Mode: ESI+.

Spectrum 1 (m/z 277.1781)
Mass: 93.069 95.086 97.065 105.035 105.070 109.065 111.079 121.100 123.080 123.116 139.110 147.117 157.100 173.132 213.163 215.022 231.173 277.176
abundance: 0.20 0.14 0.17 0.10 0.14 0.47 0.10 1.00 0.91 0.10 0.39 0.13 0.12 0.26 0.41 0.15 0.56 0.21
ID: The ion is C17H25O3+. tR 4.8 min.
Peak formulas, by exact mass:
- m/z 93.069 C7H9+
- m/z 95.086 C7H11+
- m/z 97.065 C6H9O+
- m/z 105.070 C8H9+
- m/z 109.065 C7H9O+
- m/z 111.079 C7H11O+
- m/z 121.100 C9H13+
- m/z 123.080 C8H11O+
- m/z 123.116 C9H15+
- m/z 139.110 C9H15O+
- m/z 147.117 C11H15+
- m/z 157.100 C12H13+
- m/z 173.132 C13H17+
- m/z 213.163 C16H21+ (CH2O2 + H2O lost)
- m/z 231.173 C16H23O+ (CH2O2 lost)
- m/z 277.176 C17H25O3+ precursor

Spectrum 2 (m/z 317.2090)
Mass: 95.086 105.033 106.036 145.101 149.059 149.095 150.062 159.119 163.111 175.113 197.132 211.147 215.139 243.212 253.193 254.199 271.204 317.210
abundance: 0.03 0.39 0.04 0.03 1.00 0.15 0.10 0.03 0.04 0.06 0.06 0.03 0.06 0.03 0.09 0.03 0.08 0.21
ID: Precursor ion composition C20H29O3+; no structure assigned. tR 5.0 min.
Peak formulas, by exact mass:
- m/z 105.033 C7H5O+
- m/z 149.059 C9H9O2+
- m/z 149.095 C10H13O+
- m/z 197.132 C15H17+
- m/z 253.193 C19H25+ (CH2O2 + H2O lost)
- m/z 271.204 C19H27O+ (CH2O2 lost)
- m/z 317.210 C20H29O3+ precursor

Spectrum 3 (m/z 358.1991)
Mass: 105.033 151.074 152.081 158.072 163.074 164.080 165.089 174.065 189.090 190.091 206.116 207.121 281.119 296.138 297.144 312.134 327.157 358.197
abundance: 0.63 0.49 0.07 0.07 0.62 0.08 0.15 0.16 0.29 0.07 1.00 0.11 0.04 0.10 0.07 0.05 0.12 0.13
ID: Tentative: Laudanosine (C21H27NO4, [M+H]+), COc1ccc(CC2c3cc(OC)c(OC)cc3CCN2C)cc1OC, or a close isomer. tR 3.5 min.
Peak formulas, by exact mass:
- m/z 151.074 C9H11O2+
- m/z 174.065 C11H10O2+•
- m/z 189.090 C12H13O2+
- m/z 206.116 C12H16NO2+
- m/z 296.138 C19H20O3+•
- m/z 327.157 C20H23O4+ (CH5N lost)
- m/z 358.197 C21H28NO4+ precursor

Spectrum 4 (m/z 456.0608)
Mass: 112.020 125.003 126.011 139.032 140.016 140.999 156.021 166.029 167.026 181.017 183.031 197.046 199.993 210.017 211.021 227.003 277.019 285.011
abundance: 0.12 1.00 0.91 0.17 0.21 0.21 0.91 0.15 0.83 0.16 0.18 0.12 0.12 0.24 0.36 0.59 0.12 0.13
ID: Ion C16H18N5O7S2+, likely [M+H]+ of C16H17N5O7S2; structure open. Likely class: Lactams. tR 2.8 min.
Chance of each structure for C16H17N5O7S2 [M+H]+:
- cefotaxime, CON=C(C(=O)NC1C(=O)N2C(C(=O)O)=C(COC(C)=O)CSC12)c1csc(=N)[nH]1 0.30
- CON=C(C(=O)NC(OC(C)=O)C1=C(C(=O)O)N2C(=O)CC2SC1)c1csc(N)n1 0.08
- CON=C(C(=O)NC1C(=O)N2C(C(=O)O)=C(COC(C)=O)CSC12)c1cnc(N)s1 0.04
- CON=C(C(=O)NC1C(=O)N2C=C(C(=O)O)C(COC(C)=O)SC12)c1csc(N)n1 0.04
- something else 0.54
Peak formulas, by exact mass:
- m/z 112.020 C5H6NS+
- m/z 125.003 C4H3N3S+•
- m/z 126.011 C4H4N3S+
- m/z 139.032 C6H7N2S+
- m/z 140.016 C6H6NOS+
- m/z 156.021 C5H6N3OS+
- m/z 167.026 C7H7N2OS+
- m/z 183.031 C5H11O5S+

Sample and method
Sample origin: Homo sapiens
Acquired on: maXis
Preparation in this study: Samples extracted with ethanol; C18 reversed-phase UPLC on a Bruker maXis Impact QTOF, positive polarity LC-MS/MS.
Clinical group: healthy late preterm infant
Material: oral cavity swab
Method: C18 RP-UPLC maXis Impact positive mode
Keywords: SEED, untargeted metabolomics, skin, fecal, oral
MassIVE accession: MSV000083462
